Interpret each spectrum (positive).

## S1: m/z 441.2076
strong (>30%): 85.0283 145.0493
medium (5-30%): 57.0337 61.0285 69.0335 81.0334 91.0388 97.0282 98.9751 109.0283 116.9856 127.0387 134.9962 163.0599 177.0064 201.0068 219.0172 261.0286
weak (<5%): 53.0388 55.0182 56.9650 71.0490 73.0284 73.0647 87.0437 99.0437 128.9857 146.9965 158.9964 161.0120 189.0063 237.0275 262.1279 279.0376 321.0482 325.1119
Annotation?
Likely formula C17H29NO11 ([M+NH4]+, ion C17H33N2O11+). Likely class: Organooxygen compounds. Estimated probability 0.95. Collision energy 27.5.
Ranked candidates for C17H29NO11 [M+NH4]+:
Neolinustatin, CCC(C)(C#N)OC1OC(COC2OC(CO)C(O)C(O)C2O)C(O)C(O)C1O, p=0.15
not listed, p=0.85

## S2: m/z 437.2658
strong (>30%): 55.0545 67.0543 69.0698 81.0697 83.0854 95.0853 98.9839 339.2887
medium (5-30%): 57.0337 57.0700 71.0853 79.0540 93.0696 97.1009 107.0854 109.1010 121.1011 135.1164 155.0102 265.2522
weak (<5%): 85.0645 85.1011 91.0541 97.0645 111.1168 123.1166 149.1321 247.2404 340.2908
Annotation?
Peaks explained: 339.2887 C21H39O3+, 98.9839 H4O4P+, 95.0853 C7H11+. C21H41O7P, [M+H]+: LPA 18:1 or an isomer (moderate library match). (lysophosphatidic acid). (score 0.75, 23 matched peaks). Collision energy 27.5.

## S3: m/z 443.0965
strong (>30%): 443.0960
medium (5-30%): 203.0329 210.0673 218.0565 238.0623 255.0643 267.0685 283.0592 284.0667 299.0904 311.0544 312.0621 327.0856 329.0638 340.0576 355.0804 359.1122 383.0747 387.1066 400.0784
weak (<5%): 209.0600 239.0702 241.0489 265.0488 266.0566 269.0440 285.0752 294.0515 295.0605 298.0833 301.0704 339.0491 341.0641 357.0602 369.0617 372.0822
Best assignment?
Main product ions: 387.1066 C20H19O8+, 383.0747 C20H15O8+, 327.0856 C18H15O6+. The ion is C22H19O10+. Estimated probability 0.90. Collision energy 27.5.

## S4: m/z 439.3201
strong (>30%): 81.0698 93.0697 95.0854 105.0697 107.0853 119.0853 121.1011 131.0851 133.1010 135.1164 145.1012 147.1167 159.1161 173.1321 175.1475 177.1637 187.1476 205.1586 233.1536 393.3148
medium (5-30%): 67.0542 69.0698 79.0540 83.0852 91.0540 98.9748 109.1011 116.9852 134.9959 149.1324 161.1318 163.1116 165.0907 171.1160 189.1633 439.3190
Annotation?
Fragments: 205.1586 C14H21O+, 187.1476 C14H19+, 145.1012 C11H13+, 133.1010 C10H13+, 131.0851 C10H11+, 107.0853 C8H11+. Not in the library, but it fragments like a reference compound (COC(=O)C1(C)CCC2(C)CCC3(C)C(=C2C1)CC(=O)C1C2(C)CCC(=O)C(C)(C)C2CCC13C) offset by -44.0262 = -C2H4O. Ion C29H43O3+, neutral C29H42O3. The formula is firmer than the structure. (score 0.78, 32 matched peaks). Collision energy 27.5.

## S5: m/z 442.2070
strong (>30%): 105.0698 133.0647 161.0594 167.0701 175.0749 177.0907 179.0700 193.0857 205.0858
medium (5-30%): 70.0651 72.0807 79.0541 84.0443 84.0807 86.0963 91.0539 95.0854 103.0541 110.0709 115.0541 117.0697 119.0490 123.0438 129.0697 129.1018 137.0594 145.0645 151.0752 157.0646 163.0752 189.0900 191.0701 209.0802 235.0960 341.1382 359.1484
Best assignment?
The ion is C21H32NO9+. Estimated probability 0.99. Collision energy 27.5.

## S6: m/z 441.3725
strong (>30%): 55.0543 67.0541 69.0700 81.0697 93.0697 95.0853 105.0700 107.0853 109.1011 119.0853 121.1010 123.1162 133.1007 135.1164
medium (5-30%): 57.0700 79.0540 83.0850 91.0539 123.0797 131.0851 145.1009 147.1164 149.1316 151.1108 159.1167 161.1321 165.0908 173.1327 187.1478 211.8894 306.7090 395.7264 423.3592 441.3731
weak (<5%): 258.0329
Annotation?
Likely formula C30H48O2 ([M+H]+, ion C30H49O2+). Likely class: Prenol lipids. Estimated probability 0.81. Collision energy 27.5.
Ranked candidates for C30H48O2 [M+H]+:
allobetulone, CC1(C)CCC23CCC4(C)C(CCC5C6(C)CCC(=O)C(C)(C)C6CCC54C)C2C1OC3, p=0.08
Canophyllal, CC1C(=O)CCC2C1(C)CCC1C2(C)CCC2(C)C3CC(C)(C)CCC3(C=O)CCC12C, p=0.06
not listed, p=0.86

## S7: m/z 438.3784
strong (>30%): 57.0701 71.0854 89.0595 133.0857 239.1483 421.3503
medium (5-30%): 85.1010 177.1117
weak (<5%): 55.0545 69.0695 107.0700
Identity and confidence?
Likely formula C23H48O6 ([M+NH4]+, ion C23H52NO6+). Likely class: Organooxygen compounds. Estimated probability 0.99. Collision energy 27.5.
Ranked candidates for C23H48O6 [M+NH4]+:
2-[2-[2-[2-(2-tridecoxyethoxy)ethoxy]ethoxy]ethoxy]ethanol, CCCCCCCCCCCCCOCCOCCOCCOCCOCCO, p=0.30
not listed, p=0.70

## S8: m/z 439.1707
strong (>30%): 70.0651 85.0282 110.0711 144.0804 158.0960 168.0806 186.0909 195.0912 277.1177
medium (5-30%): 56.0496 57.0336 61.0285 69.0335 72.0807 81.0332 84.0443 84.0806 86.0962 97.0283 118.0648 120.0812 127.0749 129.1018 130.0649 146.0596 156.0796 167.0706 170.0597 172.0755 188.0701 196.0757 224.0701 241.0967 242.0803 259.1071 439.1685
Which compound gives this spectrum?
Likely formula C20H26N2O9 ([M+H]+, ion C20H27N2O9+). Estimated probability 0.92. Collision energy 27.5.

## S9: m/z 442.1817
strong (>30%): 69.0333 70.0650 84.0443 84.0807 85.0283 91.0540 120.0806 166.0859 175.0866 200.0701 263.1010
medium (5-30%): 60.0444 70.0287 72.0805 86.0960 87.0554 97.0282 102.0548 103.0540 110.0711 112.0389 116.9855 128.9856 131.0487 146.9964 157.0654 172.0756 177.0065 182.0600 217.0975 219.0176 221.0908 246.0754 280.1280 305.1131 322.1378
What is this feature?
Likely formula C19H27N3O9 ([M+H]+, ion C19H28N3O9+). Likely class: Carboxylic acids and derivatives. Estimated probability 0.98. Collision energy 27.5.
Ranked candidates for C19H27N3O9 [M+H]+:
NC(CC(=O)NC1OC(CO)C(O)C(O)C1O)C(=O)NC(Cc1ccccc1)C(=O)O (in silico), p=0.13
NC(=O)CC(N)C(=O)NC(Cc1ccccc1)C(=O)OC1OC(CO)C(O)C(O)C1O (in silico), p=0.03
not listed, p=0.84

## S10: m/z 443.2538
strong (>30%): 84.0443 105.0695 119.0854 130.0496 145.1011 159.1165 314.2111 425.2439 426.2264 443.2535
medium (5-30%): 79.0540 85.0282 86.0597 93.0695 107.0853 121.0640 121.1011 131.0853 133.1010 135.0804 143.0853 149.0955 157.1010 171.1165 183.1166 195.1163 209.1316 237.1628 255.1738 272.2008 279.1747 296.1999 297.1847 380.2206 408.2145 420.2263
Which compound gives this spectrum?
Fragment formulas: 426.2264 C25H32NO5+, 130.0496 C5H8NO3+, 105.0695 C8H9+, 84.0443 C4H6NO+. The ion is C25H35N2O5+. Estimated probability 0.94. Collision energy 27.5.

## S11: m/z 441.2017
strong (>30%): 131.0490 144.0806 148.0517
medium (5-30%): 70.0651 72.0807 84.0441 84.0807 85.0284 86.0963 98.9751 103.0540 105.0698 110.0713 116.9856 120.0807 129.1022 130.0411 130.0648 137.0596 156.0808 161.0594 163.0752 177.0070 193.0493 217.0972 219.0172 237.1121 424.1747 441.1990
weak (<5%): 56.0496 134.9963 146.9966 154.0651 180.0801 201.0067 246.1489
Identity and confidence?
Tentative composition C24H29N2O6+. Estimated probability 0.69. Collision energy 27.5.

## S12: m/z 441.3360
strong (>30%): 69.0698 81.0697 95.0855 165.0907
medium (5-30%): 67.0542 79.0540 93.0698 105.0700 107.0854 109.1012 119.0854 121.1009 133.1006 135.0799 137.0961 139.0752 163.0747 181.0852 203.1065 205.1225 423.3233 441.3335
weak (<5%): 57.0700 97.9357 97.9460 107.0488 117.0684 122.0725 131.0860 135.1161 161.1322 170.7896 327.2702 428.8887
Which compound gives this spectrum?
Peaks explained: 165.0907 C10H13O2+, 163.0747 C10H11O2+, 107.0854 C8H11+, 95.0855 C7H11+, 81.0697 C6H9+, 69.0698 C5H9+. The ion is C29H45O3+. Likely class: Prenol lipids. Estimated probability 1.00. Collision energy 27.5.

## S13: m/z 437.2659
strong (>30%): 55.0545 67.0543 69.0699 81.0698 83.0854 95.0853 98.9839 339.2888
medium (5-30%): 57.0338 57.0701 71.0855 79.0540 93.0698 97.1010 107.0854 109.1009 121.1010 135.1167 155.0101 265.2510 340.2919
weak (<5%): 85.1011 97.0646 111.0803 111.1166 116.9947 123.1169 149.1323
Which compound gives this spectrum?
Losses: H3O4P (phosphoric acid) to 339.2888. Tentative: LPA 18:1 (C21H41O7P, [M+H]+). Double-bond position and branching are not determined. Compound class: lysophosphatidic acid. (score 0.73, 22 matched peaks). Collision energy 27.5.

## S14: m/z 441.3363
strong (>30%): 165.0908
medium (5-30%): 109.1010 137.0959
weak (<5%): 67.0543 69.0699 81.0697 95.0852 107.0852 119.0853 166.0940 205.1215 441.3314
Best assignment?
The ion is C29H45O3+. Likely class: Prenol lipids. Estimated probability 1.00. Collision energy 27.5.

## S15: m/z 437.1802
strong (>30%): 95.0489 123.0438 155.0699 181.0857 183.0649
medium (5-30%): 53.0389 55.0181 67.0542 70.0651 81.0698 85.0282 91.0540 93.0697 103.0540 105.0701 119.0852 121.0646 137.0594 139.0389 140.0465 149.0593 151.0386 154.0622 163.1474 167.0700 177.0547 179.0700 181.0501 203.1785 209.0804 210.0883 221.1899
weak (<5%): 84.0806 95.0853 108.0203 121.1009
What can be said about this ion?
Fragments: 209.0804 C11H13O4+, 183.0649 C9H11O4+, 181.0857 C10H13O3+, 155.0699 C8H11O3+, 123.0438 C7H7O2+, 95.0489 C6H7O+. Likely formula C22H28O9 ([M+H]+, ion C22H29O9+). Estimated probability 0.95. Collision energy 27.5.

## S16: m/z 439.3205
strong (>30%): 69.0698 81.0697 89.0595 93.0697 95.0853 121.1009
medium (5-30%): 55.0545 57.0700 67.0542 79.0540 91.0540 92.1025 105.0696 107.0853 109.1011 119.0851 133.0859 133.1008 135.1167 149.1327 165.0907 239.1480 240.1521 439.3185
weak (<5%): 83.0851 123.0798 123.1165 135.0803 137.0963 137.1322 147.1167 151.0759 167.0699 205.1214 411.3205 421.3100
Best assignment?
The ion is C29H43O3+. Likely class: Prenol lipids. Estimated probability 1.00. Collision energy 27.5.
Ranked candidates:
CC(C)=CCCC(C)=CCCC(C)=CCCC(C)(O)CCC12OC1(C)C(=O)C(C)=C(C)C2=O as [M+H-H2O]+, p=0.18
CC(C)=CCCC(C)=CCCC(C)=CCCC(C)(O)CCC1=C(C)C(=O)C2(C)OC2(C)C1=O as [M+H-H2O]+, p=0.07
CC(C)=CCCC(C)=CCCC(C)=CCCC1(C)CCc2c(C=O)c(O)c(C)c(C)c2O1 as [M+H]+, p=0.07
not listed, p=0.68

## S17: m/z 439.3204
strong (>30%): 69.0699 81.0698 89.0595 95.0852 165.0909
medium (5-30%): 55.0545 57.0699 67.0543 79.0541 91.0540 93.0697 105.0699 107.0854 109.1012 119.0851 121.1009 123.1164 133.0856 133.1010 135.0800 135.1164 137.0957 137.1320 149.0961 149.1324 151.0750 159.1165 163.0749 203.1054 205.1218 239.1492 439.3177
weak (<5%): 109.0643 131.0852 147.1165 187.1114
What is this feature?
Fragment formulas: 165.0909 C10H13O2+, 107.0854 C8H11+, 95.0852 C7H11+, 93.0697 C7H9+, 81.0698 C6H9+, 69.0699 C5H9+. The ion is C29H43O3+. Likely class: Prenol lipids. Estimated probability 1.00. Collision energy 27.5.
Ranked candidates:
CC(C)=CCCC(C)=CCCC(C)=CCCC(C)(O)CCC12OC1(C)C(=O)C(C)=C(C)C2=O as [M+H-H2O]+, p=0.18
CC(C)=CCCC(C)=CCCC(C)=CCCC(C)(O)CCC1=C(C)C(=O)C2(C)OC2(C)C1=O as [M+H-H2O]+, p=0.07
CC(C)=CCCC(C)=CCCC(C)=CCCC1(C)CCc2c(C=O)c(O)c(C)c(C)c2O1 as [M+H]+, p=0.07
not listed, p=0.68

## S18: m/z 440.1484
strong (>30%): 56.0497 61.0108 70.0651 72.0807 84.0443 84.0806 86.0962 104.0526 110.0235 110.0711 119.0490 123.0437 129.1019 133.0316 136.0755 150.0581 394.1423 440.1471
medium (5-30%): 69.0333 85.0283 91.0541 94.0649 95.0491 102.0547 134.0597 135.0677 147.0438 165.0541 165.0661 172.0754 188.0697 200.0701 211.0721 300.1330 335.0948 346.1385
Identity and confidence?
Fragment formulas: 394.1423 C18H24N3O5S+, 70.0651 C4H8N+, 56.0497 C3H6N+. Tentative composition C19H26N3O7S+. Estimated probability 0.69. Collision energy 27.5.

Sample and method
Study organism: Manihot esculenta
Acquired on: Q Exactive
Project: Reference metabolome of Manihot esculenta, several tissues, redundant spectra removed
